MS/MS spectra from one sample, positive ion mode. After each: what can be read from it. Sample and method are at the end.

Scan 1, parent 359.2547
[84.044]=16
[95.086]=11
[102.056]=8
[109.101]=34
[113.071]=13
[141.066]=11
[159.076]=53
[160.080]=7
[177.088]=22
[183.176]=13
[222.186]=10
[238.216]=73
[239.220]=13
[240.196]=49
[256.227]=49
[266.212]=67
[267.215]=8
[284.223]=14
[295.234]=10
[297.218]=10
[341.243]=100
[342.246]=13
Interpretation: Likely formula C18H34N2O5 ([M+H]+, ion C18H35N2O5+). Estimated probability 0.99. Elutes at 5.7 min.
Chance of each structure for C18H34N2O5 [M+H]+: CCCCCCCCCCCC(=O)NC(C(=O)NCC(=O)O)C(C)O (in silico) (19%); CCCCCCCCCCCC(=O)NCC(=O)NC(C(=O)O)C(C)O (in silico) (5%); other (76%)
Fragment ions: 84.044 = C4H6NO+; 95.086 = C7H11+; 102.056 = C4H8NO2+; 109.101 = C8H13+; 113.071 = C5H9N2O+; 141.066 = C6H9N2O2+; 159.076 = C6H11N2O3+; 177.088 = C6H13N2O4+ (C12H22O lost); 183.176 = C12H23O+ (C6H12N2O4 lost); 222.186 = C14H24NO+ (C4H11NO4 lost); 238.216 = C15H28NO+ (C3H7NO4 lost); 240.196 = C14H26NO2+ (C4H9NO3 lost); 256.227 = C15H30NO2+ (C3H5NO3 lost); 266.212 = C16H28NO2+ (C2H7NO3 lost); 284.223 = C16H30NO3+ (C2H5NO2 lost); 297.218 = C16H29N2O3+ (C2H6O2 lost); 341.243 = C18H33N2O4+ (H2O lost)

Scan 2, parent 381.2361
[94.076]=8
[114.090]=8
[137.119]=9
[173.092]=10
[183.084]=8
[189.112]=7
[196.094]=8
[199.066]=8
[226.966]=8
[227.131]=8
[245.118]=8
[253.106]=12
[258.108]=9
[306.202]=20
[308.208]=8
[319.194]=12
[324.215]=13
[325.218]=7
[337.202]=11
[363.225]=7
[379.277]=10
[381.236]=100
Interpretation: Likely formula C18H34N2O5 ([M+Na]+, ion C18H34N2NaO5+). Another ion of the same compound would help confirm this. Estimated probability 0.91. Elutes at 5.7 min.
Fragment ions: 114.090 = C6H12NO+; 189.112 = C9H17O4+ (C9H17N2NaO lost); 196.094 = C8H15NNaO3+ (C10H19NO2 lost); 253.106 = C11H18NaO5+ (C7H16N2 lost); 306.202 = C16H29NNaO3+ (C2H5NO2 lost); 337.202 = C17H30NaO5+ (CH4N2 lost); 363.225 = C18H32N2NaO4+ (H2O lost); 381.236 = C18H34N2NaO5+ (precursor)

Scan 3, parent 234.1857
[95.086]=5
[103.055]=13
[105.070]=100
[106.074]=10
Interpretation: The ion is C15H24NO+. Estimated probability 1.00. Elutes at 5.7 min.
Fragment ions: 95.086 = C7H11+ (C8H13NO lost); 103.055 = C8H7+ (C7H17NO lost); 105.070 = C8H9+ (C7H15NO lost)

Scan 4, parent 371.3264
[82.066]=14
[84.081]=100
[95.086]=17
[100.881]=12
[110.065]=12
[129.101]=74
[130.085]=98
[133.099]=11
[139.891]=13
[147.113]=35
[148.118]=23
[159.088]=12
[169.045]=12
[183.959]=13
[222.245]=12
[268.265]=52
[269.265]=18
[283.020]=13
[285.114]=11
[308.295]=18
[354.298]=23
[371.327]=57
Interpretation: The ion is C21H43N2O3+. Estimated probability 0.99. Elutes at 5.9 min.
Fragment ions: 82.066 = C5H8N+; 84.081 = C5H10N+; 95.086 = C7H11+; 129.101 = C6H13N2O+; 130.085 = C6H12NO2+; 133.099 = C5H13N2O2+; 147.113 = C6H15N2O2+; 268.265 = C17H34NO+ (C4H9NO2 lost); 308.295 = C20H38NO+ (CH5NO2 lost); 354.298 = C21H40NO3+ (NH3 lost); 371.327 = C21H43N2O3+ (precursor)

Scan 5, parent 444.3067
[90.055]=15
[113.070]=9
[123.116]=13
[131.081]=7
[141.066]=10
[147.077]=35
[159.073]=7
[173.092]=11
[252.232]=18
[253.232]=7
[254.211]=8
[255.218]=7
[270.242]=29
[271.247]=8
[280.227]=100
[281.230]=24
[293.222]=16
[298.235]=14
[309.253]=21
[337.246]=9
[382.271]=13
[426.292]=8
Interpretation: Likely formula C22H41N3O6 ([M+H]+, ion C22H42N3O6+). Estimated probability 0.98. Elutes at 5.9 min.
Fragment ions: 90.055 = C3H8NO2+; 113.070 = C5H9N2O+; 123.116 = C9H15+; 131.081 = C5H11N2O2+; 141.066 = C6H9N2O2+; 147.077 = C5H11N2O3+; 173.092 = C7H13N2O3+; 252.232 = C16H30NO+ (C6H12N2O5 lost); 254.211 = C15H28NO2+ (C7H14N2O4 lost); 270.242 = C16H32NO2+ (C6H10N2O4 lost); 280.227 = C17H30NO2+ (C5H12N2O4 lost); 293.222 = C17H29N2O2+ (C5H13NO4 lost); 298.235 = C17H32NO3+ (C5H10N2O3 lost); 309.253 = C18H33N2O2+ (C4H9NO4 lost); 382.271 = C20H36N3O4+ (C2H6O2 lost); 426.292 = C22H40N3O5+ (H2O lost)

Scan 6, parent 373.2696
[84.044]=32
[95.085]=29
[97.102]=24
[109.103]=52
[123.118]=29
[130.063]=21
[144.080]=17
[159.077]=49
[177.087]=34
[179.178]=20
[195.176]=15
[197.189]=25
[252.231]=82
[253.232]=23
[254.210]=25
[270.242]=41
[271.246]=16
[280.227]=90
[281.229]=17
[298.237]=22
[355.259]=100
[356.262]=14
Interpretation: The ion is C19H37N2O5+. Class: Carboxylic acids and derivatives. Estimated probability 1.00. Elutes at 6.0 min.
Fragment ions: 84.044 = C4H6NO+; 95.085 = C7H11+; 97.102 = C7H13+; 109.103 = C8H13+; 123.118 = C9H15+; 144.080 = C10H10N+; 159.077 = C6H11N2O3+; 177.087 = C6H13N2O4+ (C13H24O lost); 179.178 = C13H23+ (C6H14N2O5 lost); 195.176 = C13H23O+ (C6H14N2O4 lost); 197.189 = C13H25O+ (C6H12N2O4 lost); 252.231 = C16H30NO+ (C3H7NO4 lost); 254.210 = C15H28NO2+ (C4H9NO3 lost); 270.242 = C16H32NO2+ (C3H5NO3 lost); 280.227 = C17H30NO2+ (C2H7NO3 lost); 298.237 = C17H32NO3+ (C2H5NO2 lost); 355.259 = C19H35N2O4+ (H2O lost)

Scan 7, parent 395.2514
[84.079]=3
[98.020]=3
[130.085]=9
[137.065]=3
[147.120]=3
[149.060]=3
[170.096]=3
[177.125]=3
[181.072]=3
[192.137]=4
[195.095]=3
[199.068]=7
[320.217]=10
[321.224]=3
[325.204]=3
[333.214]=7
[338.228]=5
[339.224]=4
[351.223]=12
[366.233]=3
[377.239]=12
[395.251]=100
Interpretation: Likely formula C19H36N2O5 ([M+Na]+, ion C19H36N2NaO5+). Another ion of the same compound would help confirm this. Estimated probability 0.92. Elutes at 6.0 min.
Fragment ions: 84.079 = C5H10N+; 98.020 = C2H5NNaO2+; 130.085 = C6H12NO2+; 149.060 = C9H9O2+; 199.068 = C6H12N2NaO4+ (C13H24O lost); 320.217 = C17H31NNaO3+ (C2H5NO2 lost); 325.204 = C18H29O5+ (CH7N2Na lost); 338.228 = C17H33NNaO4+ (C2H3NO lost); 339.224 = C16H32N2NaO4+ (C3H4O lost); 351.223 = C17H32N2NaO4+ (C2H4O lost); 377.239 = C19H34N2NaO4+ (H2O lost); 395.251 = C19H36N2NaO5+ (precursor)

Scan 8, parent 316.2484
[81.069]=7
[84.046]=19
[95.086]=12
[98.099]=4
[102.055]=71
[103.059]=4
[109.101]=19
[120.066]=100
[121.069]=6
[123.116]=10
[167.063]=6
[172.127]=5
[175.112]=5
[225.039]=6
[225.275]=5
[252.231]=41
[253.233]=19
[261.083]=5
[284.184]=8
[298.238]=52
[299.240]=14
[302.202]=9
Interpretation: The ion is C17H34NO4+. Class: Carboxylic acids and derivatives. Estimated probability 1.00. Elutes at 6.2 min.
Fragment ions: 81.069 = C6H9+; 84.046 = C4H6NO+; 95.086 = C7H11+; 102.055 = C4H8NO2+; 109.101 = C8H13+; 120.066 = C4H10NO3+ (C13H24O lost); 123.116 = C9H15+ (C8H19NO4 lost); 252.231 = C16H30NO+ (CH2O2 + H2O lost); 298.238 = C17H32NO3+ (H2O lost)

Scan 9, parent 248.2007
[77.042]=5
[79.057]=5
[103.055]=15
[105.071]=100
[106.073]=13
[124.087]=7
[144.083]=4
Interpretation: The ion is C16H26NO+. Estimated probability 0.99. Elutes at 6.3 min.
Fragment ions: 103.055 = C8H7+ (C8H19NO lost); 105.071 = C8H9+ (C8H17NO lost)

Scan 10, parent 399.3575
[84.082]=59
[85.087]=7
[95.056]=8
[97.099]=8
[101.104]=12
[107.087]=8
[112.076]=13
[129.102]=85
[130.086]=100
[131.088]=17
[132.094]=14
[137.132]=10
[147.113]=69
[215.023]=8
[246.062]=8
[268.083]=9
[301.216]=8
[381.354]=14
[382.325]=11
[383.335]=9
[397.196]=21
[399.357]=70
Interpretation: Level 3: related to the [M+H]+ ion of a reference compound, CCCCCCCCCCCCCCCCCCC(=O)NC(CCCCN)C(=O)O, with -C2H4 (-28.0313 Da). So [M+H]+ of C23H46N2O3. The scaffold is a hypothesis. Elutes at 6.4 min.
Fragment ions: 84.082 = C5H10N+; 112.076 = C6H10NO+; 129.102 = C6H13N2O+; 130.086 = C6H12NO2+; 147.113 = C6H15N2O2+; 399.357 = C23H47N2O3+ (precursor)

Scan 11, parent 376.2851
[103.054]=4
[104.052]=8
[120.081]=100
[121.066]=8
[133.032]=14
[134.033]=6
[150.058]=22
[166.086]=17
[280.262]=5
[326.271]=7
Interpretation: Likely formula C23H37NO3 ([M+H]+, ion C23H38NO3+). Class: Carboxylic acids and derivatives. Estimated probability 0.95. Elutes at 7.8 min.
Chance of each structure for C23H37NO3 [M+H]+: N-Tetradecanoylphenylalanine, CCCCCCCCCCCCCC(=O)NC(Cc1ccccc1)C(=O)O (33%); other (67%)
Fragment ions: 103.054 = C8H7+; 120.081 = C8H10N+; 121.066 = C8H9O+; 166.086 = C9H12NO2+; 280.262 = C18H34NO+ (C5H4O2 lost); 326.271 = C19H36NO3+ (C4H2 lost)

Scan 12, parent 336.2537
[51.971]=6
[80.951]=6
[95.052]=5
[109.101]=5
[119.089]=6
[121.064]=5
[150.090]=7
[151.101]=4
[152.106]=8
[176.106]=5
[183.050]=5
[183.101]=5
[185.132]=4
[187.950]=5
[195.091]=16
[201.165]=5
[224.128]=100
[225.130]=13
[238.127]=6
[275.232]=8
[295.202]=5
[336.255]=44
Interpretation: The ion is C20H34NO3+. Estimated probability 0.93. Elutes at 8.1 min.
Fragment ions: 109.101 = C8H13+; 121.064 = C8H9O+; 150.090 = C9H12NO+ (C11H22O2 lost); 152.106 = C9H14NO+ (C11H20O2 lost); 176.106 = C11H14NO+ (C9H20O2 lost); 183.101 = C10H15O3+ (C10H19N lost); 201.165 = C15H21+ (C5H13NO3 lost); 224.128 = C12H18NO3+ (C8H16 lost); 336.255 = C20H34NO3+ (precursor)

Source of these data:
Source given for the study: environmental samples
Mass spectrometer: maXis
Preparation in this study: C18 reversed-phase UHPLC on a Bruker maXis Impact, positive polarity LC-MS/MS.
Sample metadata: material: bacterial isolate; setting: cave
Project: Cave Bacteria Metabolic Profiling
